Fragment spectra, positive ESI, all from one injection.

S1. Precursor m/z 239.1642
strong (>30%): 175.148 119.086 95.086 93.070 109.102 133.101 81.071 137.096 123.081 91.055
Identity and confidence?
Assigned ions: 175.148 C13H19+, 119.086 C9H11+, 95.086 C7H11+, 93.070 C7H9+. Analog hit: Brassylic acid | O=C(O)CCCCCCCCCCCC(=O)O | [M+H-H2O]+ | delta +12.0000 | +C. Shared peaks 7, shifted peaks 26. That gives C14H23O3+. The formula is firmer than the structure. Retention time: 516 s.

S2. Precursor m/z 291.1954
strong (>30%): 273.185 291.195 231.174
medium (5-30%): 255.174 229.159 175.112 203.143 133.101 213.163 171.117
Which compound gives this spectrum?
Assigned ions: 273.185 C18H25O2+, 255.174 C18H23O+, 231.174 C16H23O+, 229.159 C16H21O+. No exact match. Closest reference: androstanedione, CC12CCC3C(CCC4CC(=O)CCC43C)C1CCC2=O ([M+H]+ 289.2162), shifted by +1.9793 (+O -CH2). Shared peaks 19, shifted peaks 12. So [M+H]+ of C18H26O3. The link is tentative. Retention time: 544 s.

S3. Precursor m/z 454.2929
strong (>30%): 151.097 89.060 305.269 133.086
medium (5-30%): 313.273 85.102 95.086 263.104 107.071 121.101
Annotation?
Main product ions: 305.269 C17H37O4+, 151.097 C6H15O4+, 133.086 C6H13O3+, 89.060 C4H9O2+. Ion formula C21H45NO7P+; adduct and structure open. Class: Glycerophospholipids. (p = 0.96). Retention time: 612 s.

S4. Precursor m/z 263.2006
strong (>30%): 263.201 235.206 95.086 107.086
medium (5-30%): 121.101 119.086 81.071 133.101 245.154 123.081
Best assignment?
Fragment formulas: 235.206 C16H27O+, 121.101 C9H13+, 107.086 C8H11+, 95.086 C7H11+. Ion formula C17H27O2+; adduct and structure open. (p = 1.00). Retention time: 591 s.

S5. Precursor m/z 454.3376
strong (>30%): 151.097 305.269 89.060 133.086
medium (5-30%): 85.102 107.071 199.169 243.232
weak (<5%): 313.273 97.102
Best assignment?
Assigned ions: 305.269 C17H37O4+, 151.097 C6H15O4+. Likely formula C22H44O8 ([M+NH4]+, ion C22H48NO8+). (p = 0.98). Retention time: 604 s.

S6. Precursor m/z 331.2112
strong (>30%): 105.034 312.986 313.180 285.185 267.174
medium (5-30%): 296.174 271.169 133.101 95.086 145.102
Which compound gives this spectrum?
Ion formula C17H31O6+; adduct and structure open. Another ion of the same compound would help confirm this. (p = 0.97). Retention time: 589 s.

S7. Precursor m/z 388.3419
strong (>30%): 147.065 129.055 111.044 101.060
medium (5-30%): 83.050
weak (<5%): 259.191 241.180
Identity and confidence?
Fragment formulas: 147.065 C6H11O4+, 129.055 C6H9O3+, 111.044 C6H7O2+. Ion formula C22H46NO4+; adduct and structure open. Class: Fatty Acyls. (p = 1.00). Retention time: 710 s.

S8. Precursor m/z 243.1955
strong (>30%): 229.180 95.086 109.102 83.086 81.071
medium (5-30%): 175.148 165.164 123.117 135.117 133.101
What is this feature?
Fragment formulas: 229.180 C13H25O3+, 109.102 C8H13+, 95.086 C7H11+. Likely formula C14H26O3 ([M+H]+, ion C14H27O3+). (p = 0.97). Retention time: 613 s.
Possible structures for C14H26O3 [M+H]+ (probability): methyl 11-oxotridecanoate, CCC(=O)CCCCCCCCCC(=O)OC 13% | something else 87%

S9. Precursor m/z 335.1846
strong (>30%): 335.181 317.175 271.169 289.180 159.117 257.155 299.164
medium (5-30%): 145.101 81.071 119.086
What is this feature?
Not annotated. Retention time: 533 s.

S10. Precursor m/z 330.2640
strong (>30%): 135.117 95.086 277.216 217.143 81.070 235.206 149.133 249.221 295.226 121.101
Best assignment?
Main product ions: 277.216 C18H29O2+, 135.117 C10H15+, 95.086 C7H11+. Likely formula C18H32O4 ([M+NH4]+, ion C18H36NO4+). (p = 0.97). Retention time: 572 s.

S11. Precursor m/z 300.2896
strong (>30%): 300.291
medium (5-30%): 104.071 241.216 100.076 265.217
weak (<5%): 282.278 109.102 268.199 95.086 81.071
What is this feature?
Assigned ions: 241.216 C15H29O2+, 104.071 C4H10NO2+, 100.076 C5H10NO+. Ion formula C18H38NO2+; adduct and structure open. (p = 0.99). Retention time: 595 s.

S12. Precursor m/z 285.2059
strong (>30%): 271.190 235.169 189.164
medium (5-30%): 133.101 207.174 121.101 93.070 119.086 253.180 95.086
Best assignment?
Main product ions: 271.190 C15H27O4+, 235.169 C15H23O2+. Likely formula C16H28O4 ([M+H]+, ion C16H29O4+). (p = 0.90). Retention time: 614 s.

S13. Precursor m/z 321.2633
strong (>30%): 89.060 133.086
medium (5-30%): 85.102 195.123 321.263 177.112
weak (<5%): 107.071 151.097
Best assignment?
Peaks explained: 195.123 C8H19O5+, 107.071 C4H11O3+, 85.102 C6H13+. Ion formula C17H37O5+; adduct and structure open. Class: Organooxygen compounds. (p = 1.00). Retention time: 601 s.

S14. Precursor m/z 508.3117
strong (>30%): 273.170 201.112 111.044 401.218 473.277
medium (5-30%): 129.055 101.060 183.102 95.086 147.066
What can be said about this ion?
Likely formula C24H42O10 ([M+NH4]+, ion C24H46NO10+). (p = 0.95). Retention time: 525 s.
Possible structures for C24H42O10 [M+NH4]+ (probability): O=C(CCCCC(=O)OCCCCOC(=O)CCCCC(=O)OCCCCO)OCCCCO 40% | something else 60%

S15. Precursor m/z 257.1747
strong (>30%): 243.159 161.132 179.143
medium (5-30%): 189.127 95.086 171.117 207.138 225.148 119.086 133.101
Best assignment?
Fragment formulas: 243.159 C13H23O4+, 161.132 C12H17+. Ion formula C14H25O4+; adduct and structure open. (p = 1.00). Retention time: 575 s.

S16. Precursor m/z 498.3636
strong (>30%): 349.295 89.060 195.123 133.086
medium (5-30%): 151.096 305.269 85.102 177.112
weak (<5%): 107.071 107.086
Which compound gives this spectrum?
Fragments: 349.295 C19H41O5+, 305.269 C17H37O4+, 195.123 C8H19O5+, 151.096 C6H15O4+, 133.086 C6H13O3+, 89.060 C4H9O2+. Likely formula C24H48O9 ([M+NH4]+, ion C24H52NO9+). Class: Organooxygen compounds. (p = 0.97). Retention time: 607 s.

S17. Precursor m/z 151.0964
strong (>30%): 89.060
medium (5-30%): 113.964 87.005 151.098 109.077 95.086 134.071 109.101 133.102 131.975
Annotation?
Ion formula C6H15O4+; adduct and structure open. Possibly formed in the source. (p = 1.00). Retention time: 634 s.

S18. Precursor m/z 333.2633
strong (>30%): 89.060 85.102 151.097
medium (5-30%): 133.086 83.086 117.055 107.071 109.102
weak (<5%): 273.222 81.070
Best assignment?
Main product ions: 151.097 C6H15O4+, 85.102 C6H13+, 83.086 C6H11+. Likely formula C18H36O5 ([M+H]+, ion C18H37O5+). (p = 0.95). Retention time: 658 s.

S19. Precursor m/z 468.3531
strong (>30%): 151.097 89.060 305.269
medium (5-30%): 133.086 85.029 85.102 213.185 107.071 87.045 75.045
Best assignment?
Fragments: 305.269 C17H37O4+, 151.097 C6H15O4+, 133.086 C6H13O3+, 89.060 C4H9O2+. Likely formula C23H46O8 ([M+NH4]+, ion C23H50NO8+). Class: Organooxygen compounds. (p = 0.95). Retention time: 612 s.

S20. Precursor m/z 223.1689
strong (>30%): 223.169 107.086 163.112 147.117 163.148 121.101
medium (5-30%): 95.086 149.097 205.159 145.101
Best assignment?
Main product ions: 163.148 C12H19+, 163.112 C11H15O+, 147.117 C11H15+, 121.101 C9H13+, 107.086 C8H11+, 95.086 C7H11+. Ion formula C14H23O2+; adduct and structure open. (p = 1.00). Retention time: 515 s.

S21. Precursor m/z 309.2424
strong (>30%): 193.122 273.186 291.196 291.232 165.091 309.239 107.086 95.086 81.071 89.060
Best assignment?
Fragment formulas: 291.232 C19H31O2+, 193.122 C12H17O2+, 165.091 C10H13O2+. Ion formula C19H33O3+; adduct and structure open. (p = 0.99). Retention time: 610 s.

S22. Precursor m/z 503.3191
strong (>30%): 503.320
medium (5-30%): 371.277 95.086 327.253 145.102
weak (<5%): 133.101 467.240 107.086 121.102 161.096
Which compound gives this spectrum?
Likely formula C24H48O9 ([M+Na]+, ion C24H48NaO9+). Class: Organooxygen compounds. Another ion of the same compound would help confirm this. (p = 0.90). Retention time: 608 s.

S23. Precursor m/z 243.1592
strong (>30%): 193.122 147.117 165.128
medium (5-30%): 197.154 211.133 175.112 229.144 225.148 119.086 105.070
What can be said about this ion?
Peaks explained: 211.133 C12H19O3+, 197.154 C12H21O2+, 193.122 C12H17O2+, 175.112 C12H15O+, 165.128 C11H17O+, 147.117 C11H15+. Ion formula C13H23O4+; adduct and structure open. (p = 1.00). Retention time: 502 s.

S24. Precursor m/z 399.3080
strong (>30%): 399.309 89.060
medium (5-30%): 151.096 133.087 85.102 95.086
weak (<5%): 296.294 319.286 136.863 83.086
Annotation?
Likely formula C21H44O5 ([M+Na]+, ion C21H44NaO5+). Class: Organooxygen compounds. Another ion of the same compound would help confirm this. (p = 0.91). Retention time: 667 s.

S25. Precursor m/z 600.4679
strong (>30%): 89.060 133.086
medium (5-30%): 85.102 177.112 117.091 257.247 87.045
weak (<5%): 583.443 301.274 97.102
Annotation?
Peaks explained: 177.112 C8H17O4+, 133.086 C6H13O3+, 89.060 C4H9O2+, 85.102 C6H13+. Ion formula C30H66NO10+; adduct and structure open. Class: Organooxygen compounds. (p = 1.00). Retention time: 699 s.

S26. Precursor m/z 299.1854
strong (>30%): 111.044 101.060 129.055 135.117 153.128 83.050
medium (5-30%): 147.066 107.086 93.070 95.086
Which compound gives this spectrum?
Fragments: 129.055 C6H9O3+, 111.044 C6H7O2+, 101.060 C5H9O2+. Ion formula C16H27O5+; adduct and structure open. (p = 1.00). Retention time: 511 s.

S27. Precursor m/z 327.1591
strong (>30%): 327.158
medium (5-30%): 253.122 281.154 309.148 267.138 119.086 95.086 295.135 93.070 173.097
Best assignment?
Peaks explained: 309.148 C20H21O3+, 281.154 C19H21O2+, 267.138 C18H19O2+, 253.122 C17H17O2+, 119.086 C9H11+, 95.086 C7H11+. Ion formula C20H23O4+; adduct and structure open. (p = 0.99). Retention time: 545 s.

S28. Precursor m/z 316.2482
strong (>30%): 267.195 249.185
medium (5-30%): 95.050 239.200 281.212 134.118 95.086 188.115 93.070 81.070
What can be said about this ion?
Likely formula C17H30O4 ([M+NH4]+, ion C17H34NO4+). (p = 0.97). Retention time: 608 s.

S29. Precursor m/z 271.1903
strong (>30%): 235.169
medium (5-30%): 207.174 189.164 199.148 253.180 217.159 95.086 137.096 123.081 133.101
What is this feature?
Fragments: 235.169 C15H23O2+, 207.174 C14H23O+, 199.148 C15H19+, 189.164 C14H21+. Ion formula C15H27O4+; adduct and structure open. (p = 1.00). Retention time: 536 s.

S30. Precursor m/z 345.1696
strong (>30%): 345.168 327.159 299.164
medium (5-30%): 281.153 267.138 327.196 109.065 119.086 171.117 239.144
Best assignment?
Unassigned. Retention time: 510 s.

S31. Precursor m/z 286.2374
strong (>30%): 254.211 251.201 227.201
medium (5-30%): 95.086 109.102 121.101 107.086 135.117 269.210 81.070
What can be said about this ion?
Main product ions: 254.211 C15H28NO2+, 251.201 C16H27O2+, 227.201 C14H27O2+, 121.101 C9H13+, 109.102 C8H13+, 95.086 C7H11+. Ion formula C16H32NO3+; adduct and structure open. (p = 1.00). Retention time: 600 s.

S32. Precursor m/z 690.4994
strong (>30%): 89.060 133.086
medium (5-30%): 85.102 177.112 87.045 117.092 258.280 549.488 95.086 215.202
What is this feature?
Likely formula C33H68O13 ([M+NH4]+, ion C33H72NO13+). Class: Organooxygen compounds. (p = 0.96). Retention time: 599 s.
Possible structures for C33H68O13 [M+NH4]+ (probability): CCCCCCCCCOCCOCCOCCOCCOCCOCCOCCOCCOCCOCCOCCOCCO 49% | something else 51%

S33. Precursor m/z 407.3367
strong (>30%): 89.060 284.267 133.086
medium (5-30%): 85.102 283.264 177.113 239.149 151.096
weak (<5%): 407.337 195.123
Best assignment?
Main product ions: 239.149 C10H23O6+, 151.096 C6H15O4+, 85.102 C6H13+. Ion formula C22H47O6+; adduct and structure open. Class: Organooxygen compounds. (p = 1.00). Retention time: 685 s.

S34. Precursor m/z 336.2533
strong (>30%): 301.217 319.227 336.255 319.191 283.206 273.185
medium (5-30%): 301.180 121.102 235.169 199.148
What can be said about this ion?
Main product ions: 319.227 C20H31O3+, 301.217 C20H29O2+, 283.206 C20H27O+, 273.185 C18H25O2+, 235.169 C15H23O2+, 121.102 C9H13+. Likely formula C20H30O3 ([M+NH4]+, ion C20H34NO3+). (p = 0.98). Retention time: 582 s.

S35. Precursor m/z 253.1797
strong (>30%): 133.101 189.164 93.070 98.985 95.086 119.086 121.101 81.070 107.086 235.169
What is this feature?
Fragments: 189.164 C14H21+, 133.101 C10H13+, 95.086 C7H11+, 93.070 C7H9+. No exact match. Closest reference: Brassylic acid, O=C(O)CCCCCCCCCCCC(=O)O ([M+H-H2O]+ 227.1642), shifted by +26.0157 (+C2H2). (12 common, 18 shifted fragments) Ion formula C15H25O3+. Treat the relationship as a lead only. Retention time: 560 s.

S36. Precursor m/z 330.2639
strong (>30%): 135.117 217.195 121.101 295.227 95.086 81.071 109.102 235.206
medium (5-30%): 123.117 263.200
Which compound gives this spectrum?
Peaks explained: 295.227 C18H31O3+, 217.195 C16H25+, 135.117 C10H15+, 121.101 C9H13+, 95.086 C7H11+, 81.071 C6H9+. Ion formula C18H36NO4+; adduct and structure open. (p = 1.00). Retention time: 604 s.

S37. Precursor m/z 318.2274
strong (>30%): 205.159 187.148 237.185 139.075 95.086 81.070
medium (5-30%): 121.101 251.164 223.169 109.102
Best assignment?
Fragments: 237.185 C15H25O2+, 205.159 C14H21O+, 187.148 C14H19+, 139.075 C8H11O2+. Likely formula C16H28O5 ([M+NH4]+, ion C16H32NO5+). (p = 0.96). Retention time: 534 s.

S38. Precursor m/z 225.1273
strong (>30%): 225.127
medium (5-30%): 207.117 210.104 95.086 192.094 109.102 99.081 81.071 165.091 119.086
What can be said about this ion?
Assigned ions: 207.117 C16H15+, 109.102 C8H13+, 95.086 C7H11+. Ion formula C16H17O+; adduct and structure open. (p = 0.97). Retention time: 588 s.

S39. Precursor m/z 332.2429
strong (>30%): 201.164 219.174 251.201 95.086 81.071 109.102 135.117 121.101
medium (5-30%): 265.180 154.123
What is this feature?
Fragment formulas: 251.201 C16H27O2+, 219.174 C15H23O+, 201.164 C15H21+, 109.102 C8H13+, 95.086 C7H11+, 81.071 C6H9+. Ion formula C17H34NO5+; adduct and structure open. (p = 1.00). Retention time: 567 s.

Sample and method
Source given for the study: environmental samples
Acquired on: Q Exactive
Preparation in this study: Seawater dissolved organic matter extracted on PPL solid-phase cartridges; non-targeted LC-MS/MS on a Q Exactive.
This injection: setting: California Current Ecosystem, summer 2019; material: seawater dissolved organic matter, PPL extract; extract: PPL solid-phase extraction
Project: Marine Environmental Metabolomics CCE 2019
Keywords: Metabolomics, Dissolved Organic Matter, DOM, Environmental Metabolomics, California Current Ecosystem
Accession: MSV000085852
